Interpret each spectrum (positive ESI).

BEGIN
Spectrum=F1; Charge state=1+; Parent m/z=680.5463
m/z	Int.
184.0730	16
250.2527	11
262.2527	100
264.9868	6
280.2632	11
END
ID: Likely formula C40H75NO8 ([M+H-H2O]+, ion C40H74NO7+). Class: Sphingolipids. RT 31.9 min.
Annotated peaks: 184.0730 C9H12O4+• | 250.2527 C17H32N+ | 262.2527 C18H32N+ | 280.2632 C18H34NO+

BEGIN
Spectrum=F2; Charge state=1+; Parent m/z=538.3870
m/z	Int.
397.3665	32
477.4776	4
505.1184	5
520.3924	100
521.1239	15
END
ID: lysophosphatidylethanolamine; LPE 22:0; C27H56NO7P; [M+H]+. RT 34.4 min.
Annotated peaks: 397.3665 C25H49O3+

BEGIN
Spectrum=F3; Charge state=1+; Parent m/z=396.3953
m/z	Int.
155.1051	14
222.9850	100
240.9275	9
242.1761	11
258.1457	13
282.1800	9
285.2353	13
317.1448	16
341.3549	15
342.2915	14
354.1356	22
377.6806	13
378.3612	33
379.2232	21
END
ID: Unknown. RT 34.5 min.

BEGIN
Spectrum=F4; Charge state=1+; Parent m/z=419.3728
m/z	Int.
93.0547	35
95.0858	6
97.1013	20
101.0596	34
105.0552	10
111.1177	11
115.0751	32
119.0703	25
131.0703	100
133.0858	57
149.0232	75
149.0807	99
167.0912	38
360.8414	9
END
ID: Likely formula C24H50O5 ([M+H]+, ion C24H51O5+). Class: Glycerolipids. RT 30.4 min.
Chance of each structure for C24H50O5 [M+H]+: CC(C)CCCCCCCCCCCCCCCOCC(O)COCC(O)CO, p=17% | CCCCCCC(C)CCCCCCCCCCOCC(O)COCC(O)CO, p=10% | 3-(2-hydroxy-3-octadecoxypropoxy)propane-1,2-diol, CCCCCCCCCCCCCCCCCCOCC(O)COCC(O)CO, p=8% | none of these, p=65%
Annotated peaks: 93.0547 C3H9O3+ | 95.0858 C7H11+ | 97.1013 C7H13+ | 101.0596 C5H9O2+ | 105.0552 C4H9O3+ | 111.1177 C8H15+ | 115.0751 C6H11O2+ | 119.0703 C5H11O3+ | 131.0703 C6H11O3+ | 149.0807 C6H13O4+ | 167.0912 C6H15O5+

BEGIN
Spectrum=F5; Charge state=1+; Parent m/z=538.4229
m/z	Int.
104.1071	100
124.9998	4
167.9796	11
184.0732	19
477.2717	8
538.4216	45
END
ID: Likely formula C28H60NO6P ([M+H]+, ion C28H61NO6P+). RT 30.8 min.
Annotated peaks: 104.1071 C5H14NO+ | 124.9998 C2H6O4P+ | 184.0732 C5H15NO4P+ | 538.4216 precursor

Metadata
Species: Homo sapiens
Acquired on: LTQ Orbitrap Velos
Sample metadata: extract: MPLEx chloroform/methanol, organic phase (lipids); treatment: mock infection; strain: Calu-3; material: cultured lung cells, lipid extract; method: lipidomics LC-MS/MS, positive mode, C18 column, LTQ Orbitrap Velos; time: 24 h
Title: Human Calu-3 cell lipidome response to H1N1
